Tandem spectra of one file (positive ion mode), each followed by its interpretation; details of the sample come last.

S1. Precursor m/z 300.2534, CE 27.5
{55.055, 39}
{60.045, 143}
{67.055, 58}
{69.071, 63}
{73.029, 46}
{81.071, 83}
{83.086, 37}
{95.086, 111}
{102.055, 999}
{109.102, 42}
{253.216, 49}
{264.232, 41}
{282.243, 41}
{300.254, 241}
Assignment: Peaks explained: 102.055 C4H8NO2+, 60.045 C2H6NO+. Ion formula C17H34NO3+; adduct and structure open.

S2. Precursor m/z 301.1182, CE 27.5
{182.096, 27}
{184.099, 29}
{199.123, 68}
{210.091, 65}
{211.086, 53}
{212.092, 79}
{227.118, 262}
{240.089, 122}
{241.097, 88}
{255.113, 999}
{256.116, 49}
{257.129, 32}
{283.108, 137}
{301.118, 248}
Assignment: Peaks explained: 255.113 C15H15N2O2+, 227.118 C14H15N2O+. Likely formula C16H16N2O4 ([M+H]+, ion C16H17N2O4+).

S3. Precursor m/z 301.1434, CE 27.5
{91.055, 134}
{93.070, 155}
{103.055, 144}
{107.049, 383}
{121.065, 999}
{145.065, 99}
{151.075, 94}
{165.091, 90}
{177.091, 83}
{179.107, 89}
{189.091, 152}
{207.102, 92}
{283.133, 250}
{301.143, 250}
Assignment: Ion formula C18H21O4+; adduct and structure open.

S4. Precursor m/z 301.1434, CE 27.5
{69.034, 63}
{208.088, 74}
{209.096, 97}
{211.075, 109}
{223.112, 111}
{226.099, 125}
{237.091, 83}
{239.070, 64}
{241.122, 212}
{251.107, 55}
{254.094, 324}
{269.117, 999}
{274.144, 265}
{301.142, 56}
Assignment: Fragment formulas: 269.117 C17H17O3+, 241.122 C16H17O2+, 237.091 C16H13O2+, 223.112 C16H15O+, 211.075 C14H11O2+, 209.096 C15H13O+. Likely formula C18H20O4 ([M+H]+, ion C18H21O4+).

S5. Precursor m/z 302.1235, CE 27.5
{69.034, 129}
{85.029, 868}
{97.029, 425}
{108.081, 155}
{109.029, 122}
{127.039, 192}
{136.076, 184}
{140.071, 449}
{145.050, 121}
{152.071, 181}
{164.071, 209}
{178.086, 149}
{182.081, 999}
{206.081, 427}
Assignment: Likely formula C13H19NO7 ([M+H]+, ion C13H20NO7+).
Possible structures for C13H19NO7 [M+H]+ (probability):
  CCC1=C(C)C(=O)N(C2OC(CO)C(O)C(O)C2O)C1=O: 0.35
  other: 0.65

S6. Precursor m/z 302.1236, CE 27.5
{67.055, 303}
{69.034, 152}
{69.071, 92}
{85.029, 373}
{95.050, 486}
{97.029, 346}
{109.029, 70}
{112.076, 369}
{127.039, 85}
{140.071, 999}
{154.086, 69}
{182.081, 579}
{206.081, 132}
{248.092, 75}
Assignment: Peaks explained: 182.081 C9H12NO3+, 140.071 C7H10NO2+. Ion formula C13H20NO7+; adduct and structure open.

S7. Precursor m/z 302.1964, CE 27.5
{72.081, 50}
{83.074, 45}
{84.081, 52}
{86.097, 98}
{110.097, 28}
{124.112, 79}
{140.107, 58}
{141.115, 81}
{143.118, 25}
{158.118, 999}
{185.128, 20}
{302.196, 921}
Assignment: Fragment formulas: 158.118 C8H16NO2+, 140.107 C8H14NO+, 124.112 C8H14N+, 84.081 C5H10N+. Trachelanthine, C15H27NO5, [M+H]+, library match (level 2). SMILES CC(C)C(O)(C(=O)OCC1CC[N+]2([O-])CCCC12)C(C)O.

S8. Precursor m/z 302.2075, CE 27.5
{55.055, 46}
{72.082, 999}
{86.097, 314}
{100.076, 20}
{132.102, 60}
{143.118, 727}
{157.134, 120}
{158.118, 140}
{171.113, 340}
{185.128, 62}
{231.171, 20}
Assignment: Fragment formulas: 143.118 C7H15N2O+, 72.082 C4H10N+. Likely formula C14H27N3O4 ([M+H]+, ion C14H28N3O4+).
Possible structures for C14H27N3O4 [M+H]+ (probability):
  Ala-Val-Ile, CCC(C)C(NC(=O)C(NC(=O)C(C)N)C(C)C)C(=O)O: 0.18
  Ala-Val-Leu, CC(C)CC(NC(=O)C(NC(=O)C(C)N)C(C)C)C(=O)O: 0.12
  other: 0.70

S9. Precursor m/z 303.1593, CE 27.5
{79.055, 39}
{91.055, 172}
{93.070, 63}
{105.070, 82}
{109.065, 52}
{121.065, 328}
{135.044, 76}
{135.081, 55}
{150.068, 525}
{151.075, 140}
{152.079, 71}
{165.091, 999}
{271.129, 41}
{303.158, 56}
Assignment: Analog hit: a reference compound | COc1cc(O)cc(CCc2ccc(O)c(OC)c2)c1 | [M+H]+ | delta +28.0313 | +C2H4. (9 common, 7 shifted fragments) So [M+H]+ of C18H22O4. The formula is firmer than the structure.

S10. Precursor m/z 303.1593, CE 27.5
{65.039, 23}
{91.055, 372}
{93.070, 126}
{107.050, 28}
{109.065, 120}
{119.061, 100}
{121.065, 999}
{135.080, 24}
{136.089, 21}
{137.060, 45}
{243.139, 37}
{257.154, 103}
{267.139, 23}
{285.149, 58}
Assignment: Likely formula C18H22O4 ([M+H]+, ion C18H23O4+).

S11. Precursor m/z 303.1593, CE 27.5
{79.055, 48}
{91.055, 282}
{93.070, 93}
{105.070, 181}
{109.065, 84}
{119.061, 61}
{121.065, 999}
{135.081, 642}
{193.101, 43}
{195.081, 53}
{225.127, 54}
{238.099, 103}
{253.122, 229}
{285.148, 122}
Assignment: Fragments: 285.148 C18H21O3+, 253.122 C17H17O2+, 135.081 C9H11O+, 121.065 C8H9O+, 105.070 C8H9+, 91.055 C7H7+. Ion formula C18H23O4+; adduct and structure open. Class: Stilbenes.

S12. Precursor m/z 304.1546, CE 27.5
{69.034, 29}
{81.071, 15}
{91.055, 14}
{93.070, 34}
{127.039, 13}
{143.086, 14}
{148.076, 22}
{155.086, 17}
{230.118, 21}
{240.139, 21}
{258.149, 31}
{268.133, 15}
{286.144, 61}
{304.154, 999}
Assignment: Likely formula C17H21NO4 ([M+H]+, ion C17H22NO4+).
Possible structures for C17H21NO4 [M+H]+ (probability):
  Solanapyrone F, CC1C=CC2CC(O)CCC2C1c1cc(N)c(C=O)c(=O)o1: 0.07
  Microansamycin D, CC1=CC=CCCC2CC(O)C=C(NC(=O)C(C)C1=O)C2=O: 0.07
  other: 0.86

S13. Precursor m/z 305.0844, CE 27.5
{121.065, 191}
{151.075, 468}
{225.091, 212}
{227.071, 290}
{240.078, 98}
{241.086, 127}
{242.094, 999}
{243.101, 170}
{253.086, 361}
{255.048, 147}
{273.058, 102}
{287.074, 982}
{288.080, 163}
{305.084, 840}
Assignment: Ion formula probably C16H17O4S+.

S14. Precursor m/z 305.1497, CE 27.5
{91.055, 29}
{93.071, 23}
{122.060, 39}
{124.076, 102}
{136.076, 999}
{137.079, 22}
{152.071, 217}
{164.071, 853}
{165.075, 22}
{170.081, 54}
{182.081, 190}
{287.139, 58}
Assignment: Ion formula C16H21N2O4+; adduct and structure open.

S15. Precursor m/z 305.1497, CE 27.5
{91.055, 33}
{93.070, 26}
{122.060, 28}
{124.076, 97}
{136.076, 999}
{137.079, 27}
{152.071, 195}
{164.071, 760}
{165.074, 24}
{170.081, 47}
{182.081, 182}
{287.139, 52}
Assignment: Ion formula C16H21N2O4+; adduct and structure open. Class: Pyridines and derivatives.

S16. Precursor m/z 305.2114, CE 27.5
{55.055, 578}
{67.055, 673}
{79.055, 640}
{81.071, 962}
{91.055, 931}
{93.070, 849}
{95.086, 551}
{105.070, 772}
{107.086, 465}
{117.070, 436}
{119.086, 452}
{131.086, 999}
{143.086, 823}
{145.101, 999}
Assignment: Ion formula C19H29O3+; adduct and structure open.

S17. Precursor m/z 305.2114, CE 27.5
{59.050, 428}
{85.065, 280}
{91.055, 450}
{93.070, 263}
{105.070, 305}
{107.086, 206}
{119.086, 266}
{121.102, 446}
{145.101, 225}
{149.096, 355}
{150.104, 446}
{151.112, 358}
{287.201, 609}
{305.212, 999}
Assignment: Ion formula C19H29O3+; adduct and structure open.

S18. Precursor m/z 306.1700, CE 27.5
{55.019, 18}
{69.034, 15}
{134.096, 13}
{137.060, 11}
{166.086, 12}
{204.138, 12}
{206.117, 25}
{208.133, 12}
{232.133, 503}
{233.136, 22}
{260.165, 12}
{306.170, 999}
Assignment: Fragment formulas: 232.133 C14H18NO2+, 206.117 C12H16NO2+. Likely formula C17H23NO4 ([M+H]+, ion C17H24NO4+).
Possible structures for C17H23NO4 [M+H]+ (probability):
  CC1=CC(C2CCC3C4C(CCCN23)OC(=O)C4C)OC1=O: 0.43
  CC1=CC(C2OC3CCCN4C(=O)CCC4C3C2C)OC1=O: 0.07
  other: 0.50

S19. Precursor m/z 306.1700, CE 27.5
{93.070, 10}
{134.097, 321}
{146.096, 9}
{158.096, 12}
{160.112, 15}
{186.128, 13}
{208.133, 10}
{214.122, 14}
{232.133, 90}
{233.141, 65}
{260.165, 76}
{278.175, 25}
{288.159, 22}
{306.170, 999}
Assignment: Likely formula C17H23NO4 ([M+H]+, ion C17H24NO4+).
Possible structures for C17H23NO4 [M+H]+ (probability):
  CC1CC(C2CCC3C4C(CC=CN23)OC(=O)C4C)OC1=O (in silico): 0.17
  CCC1C2OC(=O)C(C)C2C2=CC(=O)N3CCCCC1C23O: 0.05
  other: 0.78

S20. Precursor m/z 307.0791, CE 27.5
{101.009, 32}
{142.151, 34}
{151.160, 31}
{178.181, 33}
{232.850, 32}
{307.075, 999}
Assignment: Unassigned.

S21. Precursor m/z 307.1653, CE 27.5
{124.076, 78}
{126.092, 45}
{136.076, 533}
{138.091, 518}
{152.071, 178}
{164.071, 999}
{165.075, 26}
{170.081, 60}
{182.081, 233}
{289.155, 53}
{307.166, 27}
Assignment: Ion formula C16H23N2O4+; adduct and structure open.

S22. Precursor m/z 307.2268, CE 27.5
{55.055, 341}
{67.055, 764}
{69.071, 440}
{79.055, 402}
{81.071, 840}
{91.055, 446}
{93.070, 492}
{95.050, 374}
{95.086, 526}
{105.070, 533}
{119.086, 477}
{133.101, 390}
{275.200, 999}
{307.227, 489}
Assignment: Assigned ions: 275.200 C18H27O2+, 105.070 C8H9+, 95.086 C7H11+, 93.070 C7H9+, 81.071 C6H9+, 67.055 C5H7+. Ion formula C19H31O3+; adduct and structure open.
Possible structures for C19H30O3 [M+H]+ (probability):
  CCC=CCC1C(=O)C=CC1CCCCCCCC(=O)OC: 0.10
  other: 0.90

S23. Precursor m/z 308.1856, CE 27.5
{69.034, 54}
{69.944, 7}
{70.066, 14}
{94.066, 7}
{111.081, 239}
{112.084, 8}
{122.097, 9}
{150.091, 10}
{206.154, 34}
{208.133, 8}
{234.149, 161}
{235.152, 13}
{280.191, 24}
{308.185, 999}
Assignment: Fragment formulas: 234.149 C14H20NO2+, 111.081 C7H11O+, 69.034 C4H5O+. Likely formula C17H25NO4 ([M+H]+, ion C17H26NO4+).

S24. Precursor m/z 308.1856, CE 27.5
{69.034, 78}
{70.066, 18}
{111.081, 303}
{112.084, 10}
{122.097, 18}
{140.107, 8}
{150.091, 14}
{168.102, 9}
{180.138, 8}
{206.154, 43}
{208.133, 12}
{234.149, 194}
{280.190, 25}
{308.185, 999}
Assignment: Likely formula C17H25NO4 ([M+H]+, ion C17H26NO4+).

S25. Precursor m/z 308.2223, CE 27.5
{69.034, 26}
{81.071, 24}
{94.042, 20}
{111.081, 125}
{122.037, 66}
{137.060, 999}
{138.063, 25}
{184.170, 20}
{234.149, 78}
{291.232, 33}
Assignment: Fragment formulas: 137.060 C8H9O2+, 81.071 C6H9+. Putatively Dihydrocapsaicin (C18H29NO3, [M+H]+): COc1cc(CNC(=O)CCCCCCC(C)C)ccc1O Ambiguous: n-vanillyldecanamide (CCCCCCCCCC(=O)NCc1ccc(O)c(OC)c1) fits too. Belongs to Phenols.

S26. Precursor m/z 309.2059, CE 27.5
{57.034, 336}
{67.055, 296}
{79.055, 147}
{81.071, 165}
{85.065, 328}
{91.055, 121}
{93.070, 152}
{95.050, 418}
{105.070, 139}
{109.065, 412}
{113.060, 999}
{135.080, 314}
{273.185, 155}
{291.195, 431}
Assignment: Ion formula C18H29O4+; adduct and structure open.
Possible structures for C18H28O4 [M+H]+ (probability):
  9-L1-PhytoP (LMFA02030005), CCC1=C(C=CC(O)CCCCCCCC(=O)O)CCC1=O: 0.11
  other: 0.89

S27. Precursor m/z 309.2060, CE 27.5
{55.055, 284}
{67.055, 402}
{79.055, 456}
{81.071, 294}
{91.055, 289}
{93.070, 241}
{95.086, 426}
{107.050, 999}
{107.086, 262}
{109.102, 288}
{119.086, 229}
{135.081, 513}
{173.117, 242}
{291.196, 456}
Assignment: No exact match. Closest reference: FA 18:4;O ([M+H]+ 293.2111), shifted by +15.9949 (+O). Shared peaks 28, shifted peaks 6. Likely C18H28O4, observed as [M+H]+. The formula is firmer than the structure.

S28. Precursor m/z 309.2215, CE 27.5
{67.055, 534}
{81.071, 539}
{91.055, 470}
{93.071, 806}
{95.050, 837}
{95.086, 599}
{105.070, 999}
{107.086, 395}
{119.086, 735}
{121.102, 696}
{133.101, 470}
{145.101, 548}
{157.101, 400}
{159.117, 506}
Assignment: Ion formula C22H29O+; adduct and structure open.
Possible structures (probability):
  CC(C=CC=C(C)C=CC1C(C)=CC(O)CC1(C)C)=CC=CC=O as [M+H-H2O]+: 0.19
  CC(C=CC=C(C)C=CC=CC1=C(C)C=CCC1(C)C)=CC=O as [M+H]+: 0.11
  2,6,11,15-tetramethyloctadeca-2,4,6,8,10,12,14,16-octaenal, CC=CC(C)=CC=CC(C)=CC=CC=C(C)C=CC=C(C)C=O as [M+H]+: 0.04
  other: 0.66

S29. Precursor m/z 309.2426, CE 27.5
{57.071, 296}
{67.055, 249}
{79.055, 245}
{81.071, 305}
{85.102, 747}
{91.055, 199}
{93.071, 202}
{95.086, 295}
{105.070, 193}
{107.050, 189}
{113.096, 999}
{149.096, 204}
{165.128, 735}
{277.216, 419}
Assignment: Ion formula C19H33O3+; adduct and structure open.

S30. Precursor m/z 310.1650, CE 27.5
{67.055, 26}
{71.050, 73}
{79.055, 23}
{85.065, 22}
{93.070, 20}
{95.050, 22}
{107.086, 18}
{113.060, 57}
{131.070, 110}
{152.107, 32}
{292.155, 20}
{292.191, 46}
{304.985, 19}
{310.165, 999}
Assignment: Ion formula C16H24NO5+; adduct and structure open.

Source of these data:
Study organism: Stemona japonica
Instrument: Q Exactive
Data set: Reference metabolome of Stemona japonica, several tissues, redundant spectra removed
